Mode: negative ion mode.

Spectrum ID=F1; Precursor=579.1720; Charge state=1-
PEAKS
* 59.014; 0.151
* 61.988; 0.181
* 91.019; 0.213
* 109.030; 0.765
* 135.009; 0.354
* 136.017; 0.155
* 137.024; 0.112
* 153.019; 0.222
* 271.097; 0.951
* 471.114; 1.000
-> The ion is C27H31O14-. Estimated probability 1.00. Energy setting: 27.5.
Fragment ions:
  59.014: C2H3O2-
  109.030: C6H5O2-
  136.017: C7H4O3-•
  137.024: C7H5O3-
  153.019: C7H5O4-
  271.097: C16H15O4-
  471.114: C20H23O13-

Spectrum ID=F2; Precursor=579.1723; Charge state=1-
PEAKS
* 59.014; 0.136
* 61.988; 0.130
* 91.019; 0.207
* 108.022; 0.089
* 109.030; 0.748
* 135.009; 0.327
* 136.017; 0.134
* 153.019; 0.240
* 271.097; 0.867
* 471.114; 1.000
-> The ion is C27H31O14-. Estimated probability 1.00. Energy setting: 27.5.
Fragment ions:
  59.014: C2H3O2-
  109.030: C6H5O2-
  136.017: C7H4O3-•
  153.019: C7H5O4-
  271.097: C16H15O4-
  471.114: C20H23O13-

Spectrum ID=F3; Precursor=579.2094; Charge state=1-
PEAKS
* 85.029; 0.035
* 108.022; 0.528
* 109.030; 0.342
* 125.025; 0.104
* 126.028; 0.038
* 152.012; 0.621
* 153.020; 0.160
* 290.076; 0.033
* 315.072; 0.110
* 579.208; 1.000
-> Likely formula C28H36O13 ([M-H]-, ion C28H35O13-). Estimated probability 0.97. Energy setting: 27.5.
Fragment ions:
  85.029: C4H5O2-
  108.022: C6H4O2-•
  109.030: C6H5O2-
  125.025: C6H5O3-
  152.012: C7H4O4-•
  153.020: C7H5O4-
  315.072: C13H15O9-
  579.208: C28H35O13- (precursor)

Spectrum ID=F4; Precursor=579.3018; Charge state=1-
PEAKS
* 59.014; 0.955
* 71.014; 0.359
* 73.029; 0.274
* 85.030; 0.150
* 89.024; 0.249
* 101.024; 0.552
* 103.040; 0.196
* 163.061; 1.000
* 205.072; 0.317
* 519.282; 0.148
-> Likely formula C25H44O11 ([M+CH3COO]-, ion C27H47O13-). Estimated probability 0.90. Energy setting: 27.5.
Fragment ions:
  59.014: C2H3O2-
  71.014: C3H3O2-
  73.029: C3H5O2-
  85.030: C4H5O2-
  89.024: C3H5O3-
  101.024: C4H5O3-
  103.040: C4H7O3-
  163.061: C6H11O5-
  205.072: C8H13O6-
  519.282: C25H43O11- (loss of C2H4O2)

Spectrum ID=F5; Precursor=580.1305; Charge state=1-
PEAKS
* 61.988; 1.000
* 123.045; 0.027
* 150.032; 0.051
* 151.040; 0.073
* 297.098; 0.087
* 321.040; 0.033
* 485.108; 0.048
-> The ion is best explained as C25H26NO15-. Energy setting: 27.5.
Fragment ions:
  151.040: C8H7O3-
  297.098: C14H17O7-
  485.108: C24H21O11- (loss of CH5NO4)

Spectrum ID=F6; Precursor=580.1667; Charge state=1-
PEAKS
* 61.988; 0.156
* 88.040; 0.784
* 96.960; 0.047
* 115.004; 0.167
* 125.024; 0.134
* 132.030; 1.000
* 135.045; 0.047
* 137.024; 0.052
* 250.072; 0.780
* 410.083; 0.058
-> The ion is C26H30NO14-. Class: Carboxylic acids and derivatives. Estimated probability 0.93. Energy setting: 27.5.
Fragment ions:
  88.040: C3H6NO2-
  115.004: C4H3O4-
  125.024: C6H5O3-
  132.030: C4H6NO4-
  135.045: C8H7O2-
  137.024: C7H5O3-
  250.072: C12H12NO5-

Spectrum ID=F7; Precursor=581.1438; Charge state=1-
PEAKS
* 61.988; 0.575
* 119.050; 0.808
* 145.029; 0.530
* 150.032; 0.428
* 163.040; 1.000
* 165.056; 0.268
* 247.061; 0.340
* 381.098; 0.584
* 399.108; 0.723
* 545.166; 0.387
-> The ion is C27H30ClO12-. Estimated probability 0.96. Energy setting: 27.5.
Fragment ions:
  119.050: C8H7O-
  145.029: C9H5O2-
  150.032: C8H6O3-•
  163.040: C9H7O3-
  165.056: C9H9O3-
  247.061: C13H11O5-
  381.098: C21H17O7-
  545.166: C27H29O12- (loss of HCl)

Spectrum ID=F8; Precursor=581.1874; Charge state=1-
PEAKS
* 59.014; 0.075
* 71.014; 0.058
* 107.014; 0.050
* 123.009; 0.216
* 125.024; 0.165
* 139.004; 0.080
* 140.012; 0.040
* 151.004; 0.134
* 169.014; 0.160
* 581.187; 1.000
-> Likely formula C27H34O14 ([M-H]-, ion C27H33O14-). Estimated probability 0.98. Energy setting: 27.5.
Chance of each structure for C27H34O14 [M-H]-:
  CC1OC(OCC2OC(OCCc3ccccc3)C(O)C(O)C2O)C(OC(=O)c2cc(O)c(O)c(O)c2)C(O)C1O (in silico) 5%
  CC1OC(OCC2OC(OCCc3ccccc3)C(O)C(O)C2O)C(O)C(O)C1OC(=O)c1cc(O)c(O)c(O)c1 (in silico) 5%
  something else 90%
Fragment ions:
  59.014: C2H3O2-
  71.014: C3H3O2-
  125.024: C6H5O3-
  140.012: C6H4O4-•
  169.014: C7H5O5-
  581.187: C27H33O14- (precursor)

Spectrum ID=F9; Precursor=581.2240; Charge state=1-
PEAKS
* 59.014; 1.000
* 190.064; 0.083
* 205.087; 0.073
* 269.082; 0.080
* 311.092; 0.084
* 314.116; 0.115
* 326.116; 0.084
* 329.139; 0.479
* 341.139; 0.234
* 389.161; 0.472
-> Best ion formula, uncertain: C28H37O13-. Estimated probability 0.83. Energy setting: 27.5.
Fragment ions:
  59.014: C2H3O2-
  205.087: C12H13O3-
  269.082: C16H13O4-
  311.092: C18H15O5-
  314.116: C18H18O5-•
  329.139: C19H21O5-
  341.139: C20H21O5-
  389.161: C21H25O7-

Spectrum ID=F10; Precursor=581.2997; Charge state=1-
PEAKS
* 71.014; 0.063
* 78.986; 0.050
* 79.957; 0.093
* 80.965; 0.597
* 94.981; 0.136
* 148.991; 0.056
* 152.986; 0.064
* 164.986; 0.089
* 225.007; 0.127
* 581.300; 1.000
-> Likely formula C27H50O11S ([M-H]-, ion C27H49O11S-). Class: Glycerolipids. Estimated probability 0.99. Energy setting: 27.5.
Fragment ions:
  71.014: C3H3O2-
  78.986: CH3O2S-
  80.965: HO3S-
  94.981: CH3O3S-
  148.991: C4H5O4S-
  152.986: C3H5O5S-
  164.986: C4H5O5S-
  225.007: C6H9O7S-
  581.300: C27H49O11S- (precursor)

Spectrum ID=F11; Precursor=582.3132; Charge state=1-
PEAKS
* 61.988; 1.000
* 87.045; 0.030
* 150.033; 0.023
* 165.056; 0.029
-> Formula only (level 4): ion C26H48NO13-; adduct uncertain. Energy setting: 27.5.

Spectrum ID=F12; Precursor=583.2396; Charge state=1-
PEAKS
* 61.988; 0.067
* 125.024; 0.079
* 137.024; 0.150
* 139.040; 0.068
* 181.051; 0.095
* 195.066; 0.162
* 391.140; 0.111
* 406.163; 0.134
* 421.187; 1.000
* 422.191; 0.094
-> Likely formula C28H40O13 ([M-H]-, ion C28H39O13-). Class: Lignan glycosides. Estimated probability 1.00. Energy setting: 27.5.
Fragment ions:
  125.024: C6H5O3-
  137.024: C7H5O3-
  139.040: C7H7O3-
  181.051: C9H9O4-
  195.066: C10H11O4-
  391.140: C20H23O8-
  406.163: C21H26O8-•
  421.187: C22H29O8-

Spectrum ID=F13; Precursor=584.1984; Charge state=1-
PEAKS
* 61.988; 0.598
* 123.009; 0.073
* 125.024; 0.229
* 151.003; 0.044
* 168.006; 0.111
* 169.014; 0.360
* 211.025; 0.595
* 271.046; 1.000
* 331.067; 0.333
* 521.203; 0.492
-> The ion is C26H34NO14-. Estimated probability 0.95. Energy setting: 27.5.
Fragment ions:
  125.024: C6H5O3-
  168.006: C7H4O5-•
  169.014: C7H5O5-
  211.025: C9H7O6-
  271.046: C11H11O8-
  331.067: C13H15O10-

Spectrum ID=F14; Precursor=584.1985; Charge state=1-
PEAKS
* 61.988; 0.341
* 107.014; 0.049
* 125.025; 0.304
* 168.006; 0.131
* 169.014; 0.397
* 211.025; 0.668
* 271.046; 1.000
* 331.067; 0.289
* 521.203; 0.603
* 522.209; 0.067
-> The ion is C26H34NO14-. Estimated probability 0.95. Energy setting: 27.5.
Fragment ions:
  125.025: C6H5O3-
  168.006: C7H4O5-•
  169.014: C7H5O5-
  211.025: C9H7O6-
  271.046: C11H11O8-
  331.067: C13H15O10-

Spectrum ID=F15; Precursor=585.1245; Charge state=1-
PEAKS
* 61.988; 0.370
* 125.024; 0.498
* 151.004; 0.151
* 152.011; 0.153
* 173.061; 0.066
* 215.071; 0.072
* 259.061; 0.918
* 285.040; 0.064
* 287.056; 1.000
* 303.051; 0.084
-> The ion is C28H25O14-. Estimated probability 0.99. Energy setting: 27.5.
Fragment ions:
  125.024: C6H5O3-
  152.011: C7H4O4-•
  173.061: C11H9O2-
  215.071: C13H11O3-
  259.061: C14H11O5-
  285.040: C15H9O6-
  287.056: C15H11O6-
  303.051: C15H11O7-

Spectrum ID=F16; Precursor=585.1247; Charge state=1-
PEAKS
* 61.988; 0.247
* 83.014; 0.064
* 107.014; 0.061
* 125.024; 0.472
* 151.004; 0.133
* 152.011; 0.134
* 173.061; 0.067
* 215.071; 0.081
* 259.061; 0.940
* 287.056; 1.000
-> The ion is C28H25O14-. Estimated probability 0.99. Energy setting: 27.5.
Fragment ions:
  83.014: C4H3O2-
  125.024: C6H5O3-
  152.011: C7H4O4-•
  173.061: C11H9O2-
  215.071: C13H11O3-
  259.061: C14H11O5-
  287.056: C15H11O6-

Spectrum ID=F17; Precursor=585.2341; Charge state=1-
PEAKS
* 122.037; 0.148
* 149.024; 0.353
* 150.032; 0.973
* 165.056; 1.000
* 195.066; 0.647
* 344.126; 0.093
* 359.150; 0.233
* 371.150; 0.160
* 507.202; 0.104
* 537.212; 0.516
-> Likely formula C31H38O11 ([M-H]-, ion C31H37O11-). Estimated probability 0.96. Energy setting: 27.5.
Fragment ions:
  122.037: C7H6O2-•
  149.024: C8H5O3-
  150.032: C8H6O3-•
  165.056: C9H9O3-
  195.066: C10H11O4-
  359.150: C20H23O6-
  371.150: C21H23O6-
  507.202: C29H31O8- (loss of C2H6O3)
  537.212: C30H33O9- (loss of CH4O2)

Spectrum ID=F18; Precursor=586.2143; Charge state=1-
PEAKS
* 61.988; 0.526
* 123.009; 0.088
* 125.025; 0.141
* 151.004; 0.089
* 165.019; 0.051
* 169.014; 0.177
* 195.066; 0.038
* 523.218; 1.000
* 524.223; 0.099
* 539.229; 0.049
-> Precursor ion composition C26H36NO14-; no structure assigned. Energy setting: 27.5.
Fragment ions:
  125.025: C6H5O3-
  165.019: C8H5O4-
  169.014: C7H5O5-

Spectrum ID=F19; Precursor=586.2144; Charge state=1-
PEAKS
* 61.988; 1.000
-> Precursor ion composition C26H36NO14-; no structure assigned. Energy setting: 27.5.

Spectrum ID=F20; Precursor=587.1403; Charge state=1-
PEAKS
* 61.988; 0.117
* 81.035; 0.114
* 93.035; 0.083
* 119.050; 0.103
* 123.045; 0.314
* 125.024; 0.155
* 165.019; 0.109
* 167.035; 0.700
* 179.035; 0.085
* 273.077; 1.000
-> The ion is C28H27O14-. Estimated probability 1.00. Energy setting: 27.5.
Fragment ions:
  81.035: C5H5O-
  93.035: C6H5O-
  119.050: C8H7O-
  123.045: C7H7O2-
  125.024: C6H5O3-
  165.019: C8H5O4-
  167.035: C8H7O4-
  179.035: C9H7O4-
  273.077: C15H13O5-

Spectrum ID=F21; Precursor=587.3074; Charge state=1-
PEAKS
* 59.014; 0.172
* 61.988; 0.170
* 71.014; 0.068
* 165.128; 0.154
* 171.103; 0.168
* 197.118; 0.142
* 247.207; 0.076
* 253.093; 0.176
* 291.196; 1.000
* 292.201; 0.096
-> The ion is C29H47O12-. Class: Fatty Acyls. Estimated probability 0.95. Energy setting: 27.5.
Fragment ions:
  59.014: C2H3O2-
  71.014: C3H3O2-
  165.128: C11H17O-
  171.103: C9H15O3-
  197.118: C11H17O3-
  247.207: C17H27O-
  253.093: C9H17O8-
  291.196: C18H27O3-

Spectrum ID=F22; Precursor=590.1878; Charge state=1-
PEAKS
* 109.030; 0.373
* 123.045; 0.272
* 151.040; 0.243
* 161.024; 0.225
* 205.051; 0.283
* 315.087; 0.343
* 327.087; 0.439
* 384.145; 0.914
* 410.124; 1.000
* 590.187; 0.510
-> Ion C28H32NO13-; neutral C28H33NO13, RDBE 13; structure open. Energy setting: 27.5.
Fragment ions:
  109.030: C6H5O2-
  123.045: C7H7O2-
  151.040: C8H7O3-
  161.024: C9H5O3-
  205.051: C11H9O4-
  315.087: C17H15O6-
  327.087: C18H15O6-
  384.145: C21H22NO6-
  410.124: C22H20NO7-
  590.187: C28H32NO13- (precursor)

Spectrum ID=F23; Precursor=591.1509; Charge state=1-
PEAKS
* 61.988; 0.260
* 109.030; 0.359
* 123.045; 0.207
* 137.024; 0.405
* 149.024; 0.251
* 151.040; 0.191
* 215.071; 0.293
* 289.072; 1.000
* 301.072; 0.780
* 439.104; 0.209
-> The ion is C31H27O12-. Class: Flavonoids. Estimated probability 1.00. Energy setting: 27.5.
Fragment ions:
  109.030: C6H5O2-
  123.045: C7H7O2-
  137.024: C7H5O3-
  149.024: C8H5O3-
  151.040: C8H7O3-
  215.071: C13H11O3-
  289.072: C15H13O6-
  301.072: C16H13O6-
  439.104: C23H19O9-

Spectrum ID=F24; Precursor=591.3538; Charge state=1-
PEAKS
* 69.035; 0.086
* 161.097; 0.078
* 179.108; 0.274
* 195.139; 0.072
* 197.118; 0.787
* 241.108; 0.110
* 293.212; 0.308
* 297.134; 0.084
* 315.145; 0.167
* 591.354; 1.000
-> Likely formula C33H52O9 ([M-H]-, ion C33H51O9-). Estimated probability 0.76. Energy setting: 27.5.
Fragment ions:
  69.035: C4H5O-
  161.097: C11H13O-
  179.108: C11H15O2-
  195.139: C12H19O2-
  197.118: C11H17O3-
  241.108: C12H17O5-
  293.212: C18H29O3-
  297.134: C15H21O6-
  315.145: C15H23O7-
  591.354: C33H51O9- (precursor)

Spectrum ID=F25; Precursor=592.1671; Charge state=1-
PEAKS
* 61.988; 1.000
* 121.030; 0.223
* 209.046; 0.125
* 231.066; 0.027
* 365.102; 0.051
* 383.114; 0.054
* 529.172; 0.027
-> The ion is best explained as C27H30NO14-. Energy setting: 27.5.
Fragment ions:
  121.030: C7H5O2-
  209.046: C10H9O5-
  365.102: C21H17O6-
  383.114: C21H19O7-

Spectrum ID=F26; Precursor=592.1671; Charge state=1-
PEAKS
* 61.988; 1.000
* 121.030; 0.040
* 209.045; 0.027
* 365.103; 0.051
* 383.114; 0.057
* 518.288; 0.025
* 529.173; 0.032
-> The ion is best explained as C27H30NO14-. Energy setting: 27.5.
Fragment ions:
  121.030: C7H5O2-
  365.103: C21H17O6-
  383.114: C21H19O7-

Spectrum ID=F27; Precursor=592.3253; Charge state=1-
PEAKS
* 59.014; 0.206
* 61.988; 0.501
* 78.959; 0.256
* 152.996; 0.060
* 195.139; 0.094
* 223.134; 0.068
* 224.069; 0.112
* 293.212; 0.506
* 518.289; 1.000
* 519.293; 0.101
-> The ion is C28H51NO10P-. Class: Glycerophospholipids. Estimated probability 0.97. Energy setting: 27.5.
Fragment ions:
  59.014: C2H3O2-
  78.959: O3P-
  152.996: C3H6O5P-
  195.139: C12H19O2-
  223.134: C13H19O3-
  224.069: C7H15NO5P-
  293.212: C18H29O3-
  518.289: C25H45NO8P- (loss of C3H6O2)

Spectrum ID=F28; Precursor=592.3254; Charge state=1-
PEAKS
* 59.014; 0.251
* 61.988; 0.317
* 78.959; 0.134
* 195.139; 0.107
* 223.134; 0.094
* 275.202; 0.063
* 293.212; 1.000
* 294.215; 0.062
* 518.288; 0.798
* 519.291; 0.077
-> The ion is C28H51NO10P-. Class: Glycerophospholipids. Estimated probability 0.97. Energy setting: 27.5.
Fragment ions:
  59.014: C2H3O2-
  78.959: O3P-
  195.139: C12H19O2-
  223.134: C13H19O3-
  275.202: C18H27O2-
  293.212: C18H29O3-
  518.288: C25H45NO8P- (loss of C3H6O2)

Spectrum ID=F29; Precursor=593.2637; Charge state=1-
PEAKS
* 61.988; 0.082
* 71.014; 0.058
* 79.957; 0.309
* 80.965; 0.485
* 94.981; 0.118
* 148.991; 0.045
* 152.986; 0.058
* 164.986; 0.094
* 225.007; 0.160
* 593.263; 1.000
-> The ion is C27H45O12S-. Estimated probability 0.97. Energy setting: 27.5.
Fragment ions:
  71.014: C3H3O2-
  80.965: HO3S-
  94.981: CH3O3S-
  148.991: C4H5O4S-
  152.986: C3H5O5S-
  164.986: C4H5O5S-
  225.007: C6H9O7S-
  593.263: C27H45O12S- (precursor)

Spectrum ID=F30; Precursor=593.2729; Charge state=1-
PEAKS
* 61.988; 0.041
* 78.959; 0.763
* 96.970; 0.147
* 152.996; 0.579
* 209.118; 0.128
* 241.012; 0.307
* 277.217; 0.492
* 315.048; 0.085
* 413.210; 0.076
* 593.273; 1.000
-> LPI 18:3, C27H47O12P, [M-H]-; lysophosphatidylinositol by its class-specific fragments. Energy setting: 27.5.
Fragment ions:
  78.959: O3P-
  96.970: H2O4P-
  152.996: C3H6O5P-
  209.118: C12H17O3-
  241.012: C6H10O8P-
  277.217: C18H29O2-
  413.210: C21H34O6P-
  593.273: C27H46O12P- (precursor)

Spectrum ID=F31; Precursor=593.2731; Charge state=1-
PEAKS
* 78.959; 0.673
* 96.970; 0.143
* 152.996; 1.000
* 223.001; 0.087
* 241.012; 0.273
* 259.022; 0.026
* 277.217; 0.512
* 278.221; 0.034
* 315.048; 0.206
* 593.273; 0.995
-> lysophosphatidylinositol; LPI 18:3; C27H47O12P; [M-H]-. Energy setting: 27.5.
Fragment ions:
  78.959: O3P-
  96.970: H2O4P-
  152.996: C3H6O5P-
  223.001: C6H8O7P-
  241.012: C6H10O8P-
  277.217: C18H29O2-
  315.048: C9H16O10P-
  593.273: C27H46O12P- (precursor)

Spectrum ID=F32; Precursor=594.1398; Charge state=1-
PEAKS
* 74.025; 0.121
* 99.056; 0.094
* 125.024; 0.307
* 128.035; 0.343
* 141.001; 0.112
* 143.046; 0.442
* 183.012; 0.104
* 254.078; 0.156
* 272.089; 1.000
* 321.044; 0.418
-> The ion is C25H28N3O12S-. Class: Carboxylic acids and derivatives. Estimated probability 0.99. Energy setting: 27.5.
Fragment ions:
  74.025: C2H4NO2-
  99.056: C4H7N2O-
  125.024: C6H5O3-
  128.035: C5H6NO3-
  141.001: C6H5O2S-
  143.046: C5H7N2O3-
  183.012: C8H7O3S-
  254.078: C10H12N3O5-
  272.089: C10H14N3O6-

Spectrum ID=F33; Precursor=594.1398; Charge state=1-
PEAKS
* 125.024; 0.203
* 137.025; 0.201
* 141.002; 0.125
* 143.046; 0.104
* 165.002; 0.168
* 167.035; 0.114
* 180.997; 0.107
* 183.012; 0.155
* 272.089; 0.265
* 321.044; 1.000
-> The ion is C25H28N3O12S-. Class: Carboxylic acids and derivatives. Estimated probability 0.99. Energy setting: 27.5.
Fragment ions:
  125.024: C6H5O3-
  137.025: C7H5O3-
  141.002: C6H5O2S-
  143.046: C5H7N2O3-
  165.002: C8H5O2S-
  167.035: C8H7O4-
  180.997: C8H5O3S-
  183.012: C8H7O3S-
  272.089: C10H14N3O6-

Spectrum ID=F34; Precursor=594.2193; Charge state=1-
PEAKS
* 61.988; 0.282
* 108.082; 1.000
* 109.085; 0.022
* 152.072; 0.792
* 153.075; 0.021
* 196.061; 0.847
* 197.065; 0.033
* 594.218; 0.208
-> Precursor ion composition C28H36NO13-; no structure assigned. Energy setting: 27.5.
Fragment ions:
  108.082: C7H10N-
  152.072: C8H10NO2-
  196.061: C9H10NO4-
  594.218: C28H36NO13- (precursor)

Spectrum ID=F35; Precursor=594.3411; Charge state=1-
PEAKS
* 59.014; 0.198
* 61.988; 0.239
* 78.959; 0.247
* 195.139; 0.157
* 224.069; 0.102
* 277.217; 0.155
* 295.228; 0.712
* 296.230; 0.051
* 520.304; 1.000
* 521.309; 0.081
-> The ion is C28H53NO10P-. Class: Glycerophospholipids. Estimated probability 0.94. Energy setting: 27.5.
Fragment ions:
  59.014: C2H3O2-
  78.959: O3P-
  195.139: C12H19O2-
  224.069: C7H15NO5P-
  277.217: C18H29O2-
  295.228: C18H31O3-
  520.304: C25H47NO8P- (loss of C3H6O2)

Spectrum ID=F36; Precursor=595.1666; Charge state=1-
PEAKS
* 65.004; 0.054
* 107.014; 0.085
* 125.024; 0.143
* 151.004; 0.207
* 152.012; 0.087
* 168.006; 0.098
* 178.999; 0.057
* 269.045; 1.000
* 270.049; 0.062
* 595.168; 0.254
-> Likely formula C27H32O15 ([M-H]-, ion C27H31O15-). Estimated probability 0.99. Energy setting: 27.5.
Fragment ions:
  65.004: C4HO-
  125.024: C6H5O3-
  269.045: C15H9O5-
  595.168: C27H31O15- (precursor)

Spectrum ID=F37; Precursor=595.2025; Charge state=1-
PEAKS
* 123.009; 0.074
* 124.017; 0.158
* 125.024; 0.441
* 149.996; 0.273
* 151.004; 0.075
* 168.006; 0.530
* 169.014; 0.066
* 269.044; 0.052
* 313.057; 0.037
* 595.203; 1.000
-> Likely formula C28H36O14 ([M-H]-, ion C28H35O14-). Estimated probability 0.98. Energy setting: 27.5.
Fragment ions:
  124.017: C6H4O3-•
  125.024: C6H5O3-
  168.006: C7H4O5-•
  169.014: C7H5O5-
  313.057: C13H13O9-
  595.203: C28H35O14- (precursor)

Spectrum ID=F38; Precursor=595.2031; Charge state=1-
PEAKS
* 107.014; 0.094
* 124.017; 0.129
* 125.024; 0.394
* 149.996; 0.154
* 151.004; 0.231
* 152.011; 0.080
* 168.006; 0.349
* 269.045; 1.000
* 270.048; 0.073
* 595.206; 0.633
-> Likely formula C28H36O14 ([M-H]-, ion C28H35O14-). Estimated probability 0.95. Energy setting: 27.5.
Fragment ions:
  124.017: C6H4O3-•
  125.024: C6H5O3-
  168.006: C7H4O5-•
  269.045: C15H9O5-
  595.206: C28H35O14- (precursor)

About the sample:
Species named by the depositors: Saraca dives
Acquired on: Q Exactive
Data set: Reference metabolome of Saraca dives, several tissues, redundant spectra removed
